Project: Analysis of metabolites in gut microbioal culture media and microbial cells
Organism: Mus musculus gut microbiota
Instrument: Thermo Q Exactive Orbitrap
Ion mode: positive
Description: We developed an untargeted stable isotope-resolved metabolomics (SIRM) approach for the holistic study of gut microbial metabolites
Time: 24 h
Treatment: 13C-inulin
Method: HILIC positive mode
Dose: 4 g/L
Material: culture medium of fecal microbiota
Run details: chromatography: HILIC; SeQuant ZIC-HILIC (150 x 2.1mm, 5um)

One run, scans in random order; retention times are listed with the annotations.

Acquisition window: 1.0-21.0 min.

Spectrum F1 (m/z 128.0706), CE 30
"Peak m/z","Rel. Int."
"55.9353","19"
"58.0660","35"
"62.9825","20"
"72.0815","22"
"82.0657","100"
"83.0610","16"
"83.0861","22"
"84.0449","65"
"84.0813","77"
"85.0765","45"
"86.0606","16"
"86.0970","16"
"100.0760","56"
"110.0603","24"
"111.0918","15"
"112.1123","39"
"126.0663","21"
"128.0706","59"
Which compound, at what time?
The ion is C6H10NO2+. RT = 1.35 min.
Fragment ions: m/z 58.0660 C3H8N+ loss of C3H2O2; m/z 72.0815 C4H10N+ loss of C2O2; m/z 82.0657 C5H8N+ loss of CH2O2; m/z 84.0449 C4H6NO+ loss of C2H4O; m/z 84.0813 C5H10N+ loss of CO2; m/z 86.0606 C4H8NO+ loss of C2H2O; m/z 100.0760 C5H10NO+ loss of CO; m/z 110.0603 C6H8NO+ loss of H2O; m/z 128.0706 C6H10NO2+ precursor

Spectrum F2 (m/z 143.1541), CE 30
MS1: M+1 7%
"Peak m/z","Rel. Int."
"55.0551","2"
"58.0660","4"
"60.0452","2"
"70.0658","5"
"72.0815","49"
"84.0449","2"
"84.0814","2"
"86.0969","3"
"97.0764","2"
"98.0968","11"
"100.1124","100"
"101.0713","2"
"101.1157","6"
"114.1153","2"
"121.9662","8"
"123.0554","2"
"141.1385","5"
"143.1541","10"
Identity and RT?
C8H19N2+; most likely C8H18N2 as [M+H]+. No structure assigned. RT = 1.24 min.
Fragment ions: m/z 70.0658 C4H8N+ loss of C4H11N; m/z 72.0815 C4H10N+ loss of C4H9N; m/z 98.0968 C6H12N+ loss of C2H7N; m/z 100.1124 C6H14N+ loss of C2H5N; m/z 143.1541 C8H19N2+ precursor

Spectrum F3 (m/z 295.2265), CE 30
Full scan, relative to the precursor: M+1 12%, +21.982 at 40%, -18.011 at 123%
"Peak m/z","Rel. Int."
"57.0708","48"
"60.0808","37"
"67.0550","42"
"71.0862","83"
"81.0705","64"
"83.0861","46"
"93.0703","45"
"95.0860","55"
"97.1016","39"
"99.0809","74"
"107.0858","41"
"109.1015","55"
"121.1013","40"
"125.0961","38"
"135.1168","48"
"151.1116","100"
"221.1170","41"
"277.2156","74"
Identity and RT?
The ion is C18H31O3+. RT = 1.88 min.
Fragment ions: m/z 57.0708 C4H9+; m/z 67.0550 C5H7+; m/z 71.0862 C5H11+; m/z 81.0705 C6H9+; m/z 83.0861 C6H11+; m/z 93.0703 C7H9+; m/z 95.0860 C7H11+; m/z 97.1016 C7H13+; m/z 99.0809 C6H11O+; m/z 107.0858 C8H11+; m/z 109.1015 C8H13+; m/z 121.1013 C9H13+; m/z 125.0961 C8H13O+; m/z 135.1168 C10H15+; m/z 151.1116 C10H15O+; m/z 277.2156 C18H29O2+ loss of H2O

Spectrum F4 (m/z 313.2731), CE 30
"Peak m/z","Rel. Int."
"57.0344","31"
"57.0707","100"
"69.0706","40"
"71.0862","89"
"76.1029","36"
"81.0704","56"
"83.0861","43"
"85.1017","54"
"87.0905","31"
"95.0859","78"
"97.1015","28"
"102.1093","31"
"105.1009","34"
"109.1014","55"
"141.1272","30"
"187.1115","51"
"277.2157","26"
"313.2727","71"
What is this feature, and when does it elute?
The ion is C19H37O3+. RT = 2.03 min.
Fragment ions: m/z 57.0344 C3H5O+; m/z 57.0707 C4H9+; m/z 69.0706 C5H9+; m/z 71.0862 C5H11+; m/z 81.0704 C6H9+; m/z 83.0861 C6H11+; m/z 85.1017 C6H13+; m/z 95.0859 C7H11+; m/z 97.1015 C7H13+; m/z 109.1014 C8H13+; m/z 141.1272 C9H17O+; m/z 313.2727 C19H37O3+ precursor

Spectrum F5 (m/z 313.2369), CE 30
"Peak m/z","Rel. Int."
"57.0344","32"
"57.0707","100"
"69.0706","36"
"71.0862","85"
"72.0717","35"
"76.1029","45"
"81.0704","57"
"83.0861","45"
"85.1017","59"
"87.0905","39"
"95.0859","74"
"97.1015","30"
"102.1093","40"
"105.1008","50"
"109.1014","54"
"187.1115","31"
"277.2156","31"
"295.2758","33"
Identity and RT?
The ion is C18H33O4+. RT = 2.06 min.
Fragment ions: m/z 57.0344 C3H5O+; m/z 57.0707 C4H9+; m/z 69.0706 C5H9+; m/z 71.0862 C5H11+; m/z 81.0704 C6H9+; m/z 83.0861 C6H11+; m/z 85.1017 C6H13+; m/z 95.0859 C7H11+; m/z 97.1015 C7H13+; m/z 109.1014 C8H13+; m/z 277.2156 C18H29O2+ loss of 2 H2O

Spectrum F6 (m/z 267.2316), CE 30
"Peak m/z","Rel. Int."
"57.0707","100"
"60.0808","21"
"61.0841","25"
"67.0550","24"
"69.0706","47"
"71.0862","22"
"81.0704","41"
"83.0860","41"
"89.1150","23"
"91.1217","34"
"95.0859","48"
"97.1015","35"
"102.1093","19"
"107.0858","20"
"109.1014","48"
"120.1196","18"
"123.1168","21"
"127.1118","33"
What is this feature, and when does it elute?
The ion is C17H31O2+. RT = 1.99 min.
Candidates for C17H32O3 [M+H-H2O]+, with the chance of each: 10-oxoheptadecanoic acid, CCCCCCCC(=O)CCCCCCCCC(=O)O (in silico) 13%; 13-oxoheptadecanoic acid, CCCCC(=O)CCCCCCCCCCCC(=O)O 4%; other 83%
Fragment ions: m/z 57.0707 C4H9+; m/z 67.0550 C5H7+; m/z 69.0706 C5H9+; m/z 71.0862 C5H11+; m/z 81.0704 C6H9+; m/z 83.0860 C6H11+; m/z 95.0859 C7H11+; m/z 97.1015 C7H13+; m/z 107.0858 C8H11+; m/z 109.1014 C8H13+; m/z 123.1168 C9H15+; m/z 127.1118 C8H15O+

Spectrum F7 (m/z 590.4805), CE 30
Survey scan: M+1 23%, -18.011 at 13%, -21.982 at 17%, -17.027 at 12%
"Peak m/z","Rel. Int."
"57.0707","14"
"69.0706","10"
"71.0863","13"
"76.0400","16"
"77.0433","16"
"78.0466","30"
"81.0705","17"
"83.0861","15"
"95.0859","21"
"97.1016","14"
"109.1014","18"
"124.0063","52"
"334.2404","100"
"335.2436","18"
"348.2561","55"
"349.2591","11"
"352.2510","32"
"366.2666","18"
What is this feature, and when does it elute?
C33H68NO5S+; most likely C33H67NO5S as [M+H]+. No structure assigned. Class: Fatty Acyls. RT = 1.84 min.
Candidates for C33H67NO5S [M+H]+, with the chance of each: 2-(hexadecanoylamino)-3-hydroxyheptadecane-1-sulfonic acid, CCCCCCCCCCCCCCCC(=O)NC(CS(=O)(=O)O)C(O)CCCCCCCCCCCCCC 13%; CC(C)CCCCCCCCCCCCC(=O)NC(CS(=O)(=O)O)C(O)CCCCCCCCCCCC(C)C (in silico) 3%; other 84%
Fragment ions: m/z 57.0707 C4H9+; m/z 69.0706 C5H9+; m/z 71.0863 C5H11+; m/z 76.0400 C2H6NO2+; m/z 78.0466 C6H6+•; m/z 81.0705 C6H9+; m/z 83.0861 C6H11+; m/z 95.0859 C7H11+; m/z 97.1016 C7H13+; m/z 109.1014 C8H13+; m/z 124.0063 C2H6NO3S+; m/z 334.2404 C17H36NO3S+; m/z 348.2561 C18H38NO3S+; m/z 352.2510 C17H38NO4S+; m/z 366.2666 C18H40NO4S+

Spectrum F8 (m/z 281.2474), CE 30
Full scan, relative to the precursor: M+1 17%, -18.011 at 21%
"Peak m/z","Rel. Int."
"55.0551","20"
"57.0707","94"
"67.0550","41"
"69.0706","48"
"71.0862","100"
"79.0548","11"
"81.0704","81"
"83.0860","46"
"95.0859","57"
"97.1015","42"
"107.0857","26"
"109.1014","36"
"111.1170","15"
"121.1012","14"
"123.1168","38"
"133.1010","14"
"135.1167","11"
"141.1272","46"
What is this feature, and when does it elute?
The ion is C18H33O2+. Class: Fatty Acyls. RT = 1.94 min.
Fragment ions: m/z 55.0551 C4H7+; m/z 57.0707 C4H9+; m/z 67.0550 C5H7+; m/z 69.0706 C5H9+; m/z 71.0862 C5H11+; m/z 79.0548 C6H7+; m/z 81.0704 C6H9+; m/z 83.0860 C6H11+; m/z 95.0859 C7H11+; m/z 97.1015 C7H13+; m/z 107.0857 C8H11+; m/z 109.1014 C8H13+; m/z 111.1170 C8H15+; m/z 121.1012 C9H13+; m/z 123.1168 C9H15+; m/z 133.1010 C10H13+; m/z 135.1167 C10H15+; m/z 141.1272 C9H17O+

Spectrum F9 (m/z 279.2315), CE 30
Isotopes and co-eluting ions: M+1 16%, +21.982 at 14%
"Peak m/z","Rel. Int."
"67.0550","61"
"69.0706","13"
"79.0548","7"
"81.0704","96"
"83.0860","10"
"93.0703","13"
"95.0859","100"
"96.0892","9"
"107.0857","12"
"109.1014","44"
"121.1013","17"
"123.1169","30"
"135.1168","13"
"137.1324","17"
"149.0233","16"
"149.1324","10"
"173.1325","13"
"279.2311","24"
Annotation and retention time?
The ion is C18H31O2+. RT = 1.82 min.
Fragment ions: m/z 67.0550 C5H7+; m/z 69.0706 C5H9+; m/z 79.0548 C6H7+; m/z 81.0704 C6H9+; m/z 83.0860 C6H11+; m/z 93.0703 C7H9+; m/z 95.0859 C7H11+; m/z 107.0857 C8H11+; m/z 109.1014 C8H13+; m/z 121.1013 C9H13+; m/z 123.1169 C9H15+; m/z 135.1168 C10H15+; m/z 137.1324 C10H17+; m/z 149.1324 C11H17+; m/z 279.2311 C18H31O2+ precursor

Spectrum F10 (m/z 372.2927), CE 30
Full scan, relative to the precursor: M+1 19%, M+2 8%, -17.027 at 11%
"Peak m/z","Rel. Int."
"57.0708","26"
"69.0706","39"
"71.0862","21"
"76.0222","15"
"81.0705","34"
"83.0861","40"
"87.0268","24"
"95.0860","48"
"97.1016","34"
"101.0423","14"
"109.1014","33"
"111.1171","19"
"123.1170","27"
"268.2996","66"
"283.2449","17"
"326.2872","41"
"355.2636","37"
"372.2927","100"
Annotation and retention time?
C21H42NO2S+; most likely C21H41NO2S as [M+H]+. No structure assigned. RT = 1.87 min.
Candidates for C21H41NO2S [M+H]+, with the chance of each: CCCCCCCCCCCCCCCCCC1NC(C(=O)O)CS1 (in silico) 20%; other 80%
Fragment ions: m/z 57.0708 C4H9+; m/z 69.0706 C5H9+; m/z 71.0862 C5H11+; m/z 76.0222 C2H6NS+; m/z 81.0705 C6H9+; m/z 83.0861 C6H11+; m/z 87.0268 C4H7S+; m/z 95.0860 C7H11+; m/z 97.1016 C7H13+; m/z 101.0423 C5H9S+; m/z 109.1014 C8H13+; m/z 111.1171 C8H15+; m/z 123.1170 C9H15+; m/z 268.2996 C18H38N+; m/z 283.2449 C18H35S+ loss of C3H7NO2; m/z 326.2872 C20H40NS+ loss of CH2O2; m/z 372.2927 C21H42NO2S+ precursor

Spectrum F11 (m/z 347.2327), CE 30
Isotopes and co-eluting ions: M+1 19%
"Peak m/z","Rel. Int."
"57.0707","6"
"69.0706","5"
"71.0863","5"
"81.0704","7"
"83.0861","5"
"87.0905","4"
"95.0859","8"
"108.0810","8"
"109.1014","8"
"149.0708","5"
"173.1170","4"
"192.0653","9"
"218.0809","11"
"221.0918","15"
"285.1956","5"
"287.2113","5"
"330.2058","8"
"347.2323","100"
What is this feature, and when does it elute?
Ion formula probably C20H31N2O3+. RT = 2.04 min.
Fragment ions: m/z 57.0707 C4H9+; m/z 69.0706 C5H9+; m/z 71.0863 C5H11+; m/z 81.0704 C6H9+; m/z 83.0861 C6H11+; m/z 95.0859 C7H11+; m/z 108.0810 C7H10N+; m/z 109.1014 C8H13+; m/z 149.0708 C8H9N2O+; m/z 173.1170 C9H17O3+; m/z 192.0653 C10H10NO3+; m/z 218.0809 C12H12NO3+; m/z 221.0918 C11H13N2O3+; m/z 285.1956 C18H25N2O+ loss of C2H6O2; m/z 287.2113 C18H27N2O+ loss of C2H4O2; m/z 330.2058 C20H28NO3+ loss of NH3; m/z 347.2323 C20H31N2O3+ precursor

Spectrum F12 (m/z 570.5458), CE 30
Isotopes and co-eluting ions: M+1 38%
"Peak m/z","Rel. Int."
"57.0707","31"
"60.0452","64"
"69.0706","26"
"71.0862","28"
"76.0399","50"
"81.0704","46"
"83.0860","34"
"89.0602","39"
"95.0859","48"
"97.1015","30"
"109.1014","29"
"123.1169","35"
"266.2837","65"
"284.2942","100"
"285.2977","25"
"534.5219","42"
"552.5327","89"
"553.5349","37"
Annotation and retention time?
C35H72NO4+; most likely C35H71NO4 as [M+H]+. No structure assigned. RT = 2.02 min.
Fragment ions: m/z 57.0707 C4H9+; m/z 60.0452 C2H6NO+; m/z 69.0706 C5H9+; m/z 71.0862 C5H11+; m/z 76.0399 C2H6NO2+; m/z 81.0704 C6H9+; m/z 83.0860 C6H11+; m/z 95.0859 C7H11+; m/z 97.1015 C7H13+; m/z 109.1014 C8H13+; m/z 123.1169 C9H15+; m/z 266.2837 C18H36N+; m/z 284.2942 C18H38NO+

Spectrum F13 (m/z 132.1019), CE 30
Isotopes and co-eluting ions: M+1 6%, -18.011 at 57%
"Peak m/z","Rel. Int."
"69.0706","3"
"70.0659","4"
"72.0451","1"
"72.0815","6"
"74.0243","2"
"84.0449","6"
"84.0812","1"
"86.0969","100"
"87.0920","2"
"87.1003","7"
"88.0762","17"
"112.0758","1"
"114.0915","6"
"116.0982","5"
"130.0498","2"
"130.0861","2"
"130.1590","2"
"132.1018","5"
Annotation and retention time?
C6H14NO2+; most likely C6H13NO2 as [M+H]+. No structure assigned. RT = 1.73 min.
Candidates for C6H13NO2 [M+H]+, with the chance of each: Leucine, CC(C)CC(N)C(=O)O 41%; Isoleucine, CCC(C)C(N)C(=O)O 5%; other 54%
Fragment ions: m/z 72.0815 C4H10N+ loss of C2H4O2; m/z 84.0449 C4H6NO+ loss of C2H8O; m/z 86.0969 C5H12N+ loss of CH2O2; m/z 88.0762 C4H10NO+ loss of C2H4O; m/z 114.0915 C6H12NO+ loss of H2O; m/z 132.1018 C6H14NO2+ precursor

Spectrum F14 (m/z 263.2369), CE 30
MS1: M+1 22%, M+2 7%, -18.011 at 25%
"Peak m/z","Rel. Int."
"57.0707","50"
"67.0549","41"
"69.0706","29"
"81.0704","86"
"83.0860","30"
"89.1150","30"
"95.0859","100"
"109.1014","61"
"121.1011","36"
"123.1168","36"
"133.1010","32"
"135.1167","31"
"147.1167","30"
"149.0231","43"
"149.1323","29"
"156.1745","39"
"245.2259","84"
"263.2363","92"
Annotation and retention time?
The ion is C18H31O+. RT = 1.95 min.
Fragment ions: m/z 57.0707 C4H9+; m/z 67.0549 C5H7+; m/z 69.0706 C5H9+; m/z 81.0704 C6H9+; m/z 83.0860 C6H11+; m/z 95.0859 C7H11+; m/z 109.1014 C8H13+; m/z 121.1011 C9H13+; m/z 123.1168 C9H15+; m/z 133.1010 C10H13+; m/z 135.1167 C10H15+; m/z 147.1167 C11H15+; m/z 149.1323 C11H17+; m/z 245.2259 C18H29+ loss of H2O; m/z 263.2363 C18H31O+ precursor

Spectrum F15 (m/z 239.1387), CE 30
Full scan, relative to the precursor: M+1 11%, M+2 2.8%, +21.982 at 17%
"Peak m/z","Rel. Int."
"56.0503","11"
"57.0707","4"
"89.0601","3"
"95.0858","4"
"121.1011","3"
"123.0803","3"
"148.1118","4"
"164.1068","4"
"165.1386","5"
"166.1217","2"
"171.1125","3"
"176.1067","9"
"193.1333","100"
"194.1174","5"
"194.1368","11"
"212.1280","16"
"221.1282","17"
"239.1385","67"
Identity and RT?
The ion is C12H19N2O3+. RT = 1.86 min.
Fragment ions: m/z 56.0503 C3H6N+; m/z 165.1386 C10H17N2+ loss of C2H2O3; m/z 176.1067 C11H14NO+ loss of CH5NO2; m/z 193.1333 C11H17N2O+ loss of CH2O2; m/z 194.1174 C11H16NO2+ loss of CH3NO; m/z 212.1280 C11H18NO3+ loss of HCN; m/z 221.1282 C12H17N2O2+ loss of H2O; m/z 239.1385 C12H19N2O3+ precursor

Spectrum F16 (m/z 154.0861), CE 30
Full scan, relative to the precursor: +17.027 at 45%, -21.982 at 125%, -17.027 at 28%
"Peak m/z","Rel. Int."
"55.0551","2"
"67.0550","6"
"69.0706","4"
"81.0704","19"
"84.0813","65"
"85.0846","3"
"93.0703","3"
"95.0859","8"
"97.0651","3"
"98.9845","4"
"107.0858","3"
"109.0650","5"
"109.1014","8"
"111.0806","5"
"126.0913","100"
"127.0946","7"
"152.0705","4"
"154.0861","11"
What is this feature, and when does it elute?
The ion is C8H12NO2+. RT = 2.09 min.
Fragment ions: m/z 67.0550 C5H7+ loss of C3H5NO2; m/z 81.0704 C6H9+ loss of C2H3NO2; m/z 84.0813 C5H10N+ loss of C3H2O2; m/z 95.0859 C7H11+ loss of CHNO2; m/z 109.0650 C7H9O+ loss of CH3NO; m/z 111.0806 C7H11O+ loss of HNCO; m/z 126.0913 C7H12NO+ loss of CO; m/z 154.0861 C8H12NO2+ precursor

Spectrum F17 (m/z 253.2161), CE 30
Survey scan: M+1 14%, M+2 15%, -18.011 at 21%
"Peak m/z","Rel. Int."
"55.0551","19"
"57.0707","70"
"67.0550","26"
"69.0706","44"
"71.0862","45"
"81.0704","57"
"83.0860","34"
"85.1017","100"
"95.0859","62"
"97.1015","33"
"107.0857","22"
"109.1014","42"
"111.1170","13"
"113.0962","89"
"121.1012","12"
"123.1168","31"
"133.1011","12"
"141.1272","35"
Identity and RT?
The ion is C16H29O2+. RT = 1.95 min.
Fragment ions: m/z 55.0551 C4H7+; m/z 57.0707 C4H9+; m/z 67.0550 C5H7+; m/z 69.0706 C5H9+; m/z 71.0862 C5H11+; m/z 81.0704 C6H9+; m/z 83.0860 C6H11+; m/z 85.1017 C6H13+; m/z 95.0859 C7H11+; m/z 97.1015 C7H13+; m/z 107.0857 C8H11+; m/z 109.1014 C8H13+; m/z 111.1170 C8H15+; m/z 113.0962 C7H13O+; m/z 121.1012 C9H13+; m/z 123.1168 C9H15+; m/z 133.1011 C10H13+; m/z 141.1272 C9H17O+

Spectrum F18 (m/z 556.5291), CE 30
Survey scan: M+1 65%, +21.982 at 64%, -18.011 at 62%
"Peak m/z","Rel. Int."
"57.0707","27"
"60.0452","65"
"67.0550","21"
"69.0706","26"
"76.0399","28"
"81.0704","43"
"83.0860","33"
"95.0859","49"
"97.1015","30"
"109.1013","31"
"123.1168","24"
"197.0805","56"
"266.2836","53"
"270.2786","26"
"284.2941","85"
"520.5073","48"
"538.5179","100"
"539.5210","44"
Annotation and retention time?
C34H70NO4+; most likely C34H69NO4 as [M+H]+. No structure assigned. Class: Sphingolipids. RT = 2.00 min.
Fragment ions: m/z 57.0707 C4H9+; m/z 60.0452 C2H6NO+; m/z 67.0550 C5H7+; m/z 69.0706 C5H9+; m/z 76.0399 C2H6NO2+; m/z 81.0704 C6H9+; m/z 83.0860 C6H11+; m/z 95.0859 C7H11+; m/z 97.1015 C7H13+; m/z 109.1013 C8H13+; m/z 123.1168 C9H15+; m/z 266.2836 C18H36N+; m/z 270.2786 C17H36NO+; m/z 284.2941 C18H38NO+; m/z 520.5073 C34H66NO2+ loss of 2 H2O; m/z 538.5179 C34H68NO3+ loss of H2O

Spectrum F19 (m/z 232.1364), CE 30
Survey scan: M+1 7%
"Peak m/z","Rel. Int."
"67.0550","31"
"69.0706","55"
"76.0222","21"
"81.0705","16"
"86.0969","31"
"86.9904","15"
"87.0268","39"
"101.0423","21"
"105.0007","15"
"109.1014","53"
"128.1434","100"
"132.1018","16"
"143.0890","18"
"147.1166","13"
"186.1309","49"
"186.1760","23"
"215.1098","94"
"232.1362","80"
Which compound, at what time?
C11H22NO2S+; most likely C11H21NO2S as [M+H]+. No structure assigned. RT = 2.04 min.
Candidates for C11H21NO2S [M+H]+, with the chance of each: 2-heptyl-1,3-thiazolidine-4-carboxylic acid, CCCCCCCC1NC(C(=O)O)CS1 48%; other 52%
Fragment ions: m/z 67.0550 C5H7+; m/z 69.0706 C5H9+; m/z 76.0222 C2H6NS+; m/z 81.0705 C6H9+; m/z 86.0969 C5H12N+; m/z 86.9904 C3H3OS+; m/z 87.0268 C4H7S+; m/z 101.0423 C5H9S+; m/z 105.0007 C3H5O2S+; m/z 109.1014 C8H13+; m/z 128.1434 C8H18N+; m/z 132.1018 C6H14NO2+; m/z 143.0890 C8H15S+ loss of C3H7NO2; m/z 147.1166 C11H15+ loss of H7NO2S; m/z 186.1309 C10H20NS+ loss of CH2O2; m/z 215.1098 C11H19O2S+ loss of NH3; m/z 232.1362 C11H22NO2S+ precursor

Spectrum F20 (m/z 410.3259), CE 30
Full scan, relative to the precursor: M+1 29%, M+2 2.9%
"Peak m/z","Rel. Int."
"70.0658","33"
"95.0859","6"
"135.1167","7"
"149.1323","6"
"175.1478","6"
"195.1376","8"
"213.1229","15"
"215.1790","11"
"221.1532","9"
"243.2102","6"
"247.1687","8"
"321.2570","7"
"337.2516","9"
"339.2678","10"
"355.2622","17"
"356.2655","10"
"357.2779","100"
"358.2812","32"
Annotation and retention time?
The ion is C24H44NO4+. Class: Steroids and steroid derivatives. RT = 2.13 min.
Fragment ions: m/z 95.0859 C7H11+; m/z 135.1167 C10H15+; m/z 149.1323 C11H17+; m/z 175.1478 C13H19+; m/z 195.1376 C12H19O2+; m/z 215.1790 C16H23+; m/z 221.1532 C14H21O2+; m/z 321.2570 C24H33+ loss of H11NO4; m/z 339.2678 C24H35O+ loss of H9NO3; m/z 357.2779 C24H37O2+ loss of 2 H2O + NH3

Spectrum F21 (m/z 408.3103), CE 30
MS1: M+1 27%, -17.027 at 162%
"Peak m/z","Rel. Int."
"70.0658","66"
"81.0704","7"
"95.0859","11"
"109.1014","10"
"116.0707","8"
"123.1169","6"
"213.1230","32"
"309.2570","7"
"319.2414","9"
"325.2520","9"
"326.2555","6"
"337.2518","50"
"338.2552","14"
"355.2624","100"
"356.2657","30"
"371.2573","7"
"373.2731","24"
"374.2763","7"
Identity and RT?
The ion is C24H42NO4+. RT = 2.04 min.
Fragment ions: m/z 81.0704 C6H9+; m/z 95.0859 C7H11+; m/z 109.1014 C8H13+; m/z 123.1169 C9H15+; m/z 309.2570 C23H33+ loss of CH9NO4; m/z 319.2414 C24H31+ loss of H11NO4; m/z 325.2520 C23H33O+ loss of CH9NO3; m/z 337.2518 C24H33O+ loss of H9NO3; m/z 355.2624 C24H35O2+ loss of 2 H2O + NH3; m/z 373.2731 C24H37O3+ loss of H2O + NH3

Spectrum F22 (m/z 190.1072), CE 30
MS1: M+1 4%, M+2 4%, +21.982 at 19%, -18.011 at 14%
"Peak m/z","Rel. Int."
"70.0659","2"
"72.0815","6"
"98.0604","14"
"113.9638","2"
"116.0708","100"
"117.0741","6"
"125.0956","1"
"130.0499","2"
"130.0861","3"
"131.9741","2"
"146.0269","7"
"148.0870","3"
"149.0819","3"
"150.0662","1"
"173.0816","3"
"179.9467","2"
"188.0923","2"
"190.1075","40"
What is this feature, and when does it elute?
The ion is C8H16NO4+. RT = 1.59 min.
Fragment ions: m/z 72.0815 C4H10N+; m/z 98.0604 C5H8NO+ loss of C3H8O3; m/z 116.0708 C5H10NO2+ loss of C3H6O2; m/z 190.1075 C8H16NO4+ precursor

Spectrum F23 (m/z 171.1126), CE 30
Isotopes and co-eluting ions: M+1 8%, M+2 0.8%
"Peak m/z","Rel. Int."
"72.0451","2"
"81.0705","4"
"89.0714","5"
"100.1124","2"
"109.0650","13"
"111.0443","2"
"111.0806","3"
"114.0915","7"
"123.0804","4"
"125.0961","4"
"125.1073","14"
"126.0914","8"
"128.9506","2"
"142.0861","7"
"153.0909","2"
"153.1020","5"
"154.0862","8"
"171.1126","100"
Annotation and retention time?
The ion is C8H15N2O2+. RT = 1.66 min.
Fragment ions: m/z 72.0451 C3H6NO+ loss of C5H9NO; m/z 81.0705 C6H9+ loss of C2H6N2O2; m/z 89.0714 C3H9N2O+ loss of C5H6O; m/z 100.1124 C6H14N+ loss of C2HNO2; m/z 109.0650 C7H9O+ loss of CH6N2O; m/z 111.0443 C6H7O2+ loss of C2H8N2; m/z 111.0806 C7H11O+ loss of CH4N2O; m/z 114.0915 C6H12NO+ loss of C2H3NO; m/z 125.1073 C7H13N2+ loss of CH2O2; m/z 126.0914 C7H12NO+ loss of CH3NO; m/z 142.0861 C7H12NO2+ loss of CH3N; m/z 153.1020 C8H13N2O+ loss of H2O; m/z 154.0862 C8H12NO2+ loss of NH3; m/z 171.1126 C8H15N2O2+ precursor

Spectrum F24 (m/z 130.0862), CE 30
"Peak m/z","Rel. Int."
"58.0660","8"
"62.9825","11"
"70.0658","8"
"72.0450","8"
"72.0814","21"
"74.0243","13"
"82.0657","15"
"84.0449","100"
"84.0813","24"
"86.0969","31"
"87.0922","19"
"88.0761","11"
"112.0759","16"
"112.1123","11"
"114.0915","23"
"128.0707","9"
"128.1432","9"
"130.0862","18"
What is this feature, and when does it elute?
C6H12NO2+; most likely C6H11NO2 as [M+H]+. No structure assigned. RT = 1.31 min.
Fragment ions: m/z 58.0660 C3H8N+ loss of C3H4O2; m/z 70.0658 C4H8N+ loss of C2H4O2; m/z 72.0450 C3H6NO+ loss of C3H6O; m/z 72.0814 C4H10N+ loss of C2H2O2; m/z 74.0243 C2H4NO2+ loss of C4H8; m/z 82.0657 C5H8N+ loss of CH4O2; m/z 84.0449 C4H6NO+ loss of C2H6O; m/z 84.0813 C5H10N+ loss of CH2O2; m/z 86.0969 C5H12N+ loss of CO2; m/z 88.0761 C4H10NO+ loss of C2H2O; m/z 112.0759 C6H10NO+ loss of H2O; m/z 130.0862 C6H12NO2+ precursor

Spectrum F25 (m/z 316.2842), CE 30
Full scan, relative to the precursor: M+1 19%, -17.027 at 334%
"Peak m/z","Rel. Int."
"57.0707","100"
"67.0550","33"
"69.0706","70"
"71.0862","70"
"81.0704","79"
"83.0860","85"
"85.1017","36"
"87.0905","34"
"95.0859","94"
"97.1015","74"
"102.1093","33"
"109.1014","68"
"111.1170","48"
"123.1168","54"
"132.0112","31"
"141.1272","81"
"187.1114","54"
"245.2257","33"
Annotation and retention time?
The ion is C18H38NO3+. RT = 2.05 min.
Fragment ions: m/z 57.0707 C4H9+; m/z 67.0550 C5H7+; m/z 69.0706 C5H9+; m/z 71.0862 C5H11+; m/z 81.0704 C6H9+; m/z 83.0860 C6H11+; m/z 85.1017 C6H13+; m/z 95.0859 C7H11+; m/z 97.1015 C7H13+; m/z 109.1014 C8H13+; m/z 111.1170 C8H15+; m/z 123.1168 C9H15+; m/z 141.1272 C9H17O+; m/z 245.2257 C18H29+ loss of H9NO3

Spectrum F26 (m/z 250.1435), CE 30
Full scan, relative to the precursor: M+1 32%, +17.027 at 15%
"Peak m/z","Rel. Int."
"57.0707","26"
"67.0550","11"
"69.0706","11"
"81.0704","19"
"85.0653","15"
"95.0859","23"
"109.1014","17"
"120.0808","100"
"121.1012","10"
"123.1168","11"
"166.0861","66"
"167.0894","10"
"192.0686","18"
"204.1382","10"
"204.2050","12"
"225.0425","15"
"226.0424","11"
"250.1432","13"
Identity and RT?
C14H19NO3, [M+H]+: 2-pentanamido-3-phenylpropanoic acid or an isomer (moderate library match). C(c1ccccc1)C(NC(=O)CCCC)C(=O)O. RT = 2.07 min.
Fragment ions: m/z 57.0707 C4H9+; m/z 67.0550 C5H7+; m/z 81.0704 C6H9+; m/z 85.0653 C5H9O+; m/z 95.0859 C7H11+; m/z 109.1014 C8H13+; m/z 120.0808 C8H10N+; m/z 121.1012 C9H13+; m/z 166.0861 C9H12NO2+ loss of C5H8O; m/z 204.1382 C13H18NO+ loss of CH2O2; m/z 250.1432 C14H20NO3+ precursor

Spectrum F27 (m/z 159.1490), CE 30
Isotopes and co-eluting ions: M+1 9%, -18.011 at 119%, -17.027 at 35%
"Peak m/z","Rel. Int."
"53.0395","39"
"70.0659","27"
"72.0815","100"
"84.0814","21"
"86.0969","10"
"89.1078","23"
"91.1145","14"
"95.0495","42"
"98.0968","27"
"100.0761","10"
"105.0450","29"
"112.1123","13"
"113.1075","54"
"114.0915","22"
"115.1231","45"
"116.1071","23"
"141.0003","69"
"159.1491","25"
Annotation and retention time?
C8H19N2O+; most likely C8H18N2O as [M+H]+. No structure assigned. RT = 1.33 min.
Fragment ions: m/z 53.0395 C4H5+; m/z 70.0659 C4H8N+ loss of C4H11NO; m/z 72.0815 C4H10N+ loss of C4H9NO; m/z 84.0814 C5H10N+ loss of C3H9NO; m/z 86.0969 C5H12N+ loss of C3H7NO; m/z 89.1078 C4H13N2+ loss of C4H6O; m/z 98.0968 C6H12N+ loss of C2H7NO; m/z 100.0761 C5H10NO+ loss of C3H9N; m/z 112.1123 C7H14N+ loss of CH5NO; m/z 113.1075 C6H13N2+ loss of C2H6O; m/z 114.0915 C6H12NO+ loss of C2H7N; m/z 115.1231 C6H15N2+ loss of C2H4O; m/z 116.1071 C6H14NO+ loss of C2H5N; m/z 159.1491 C8H19N2O+ precursor
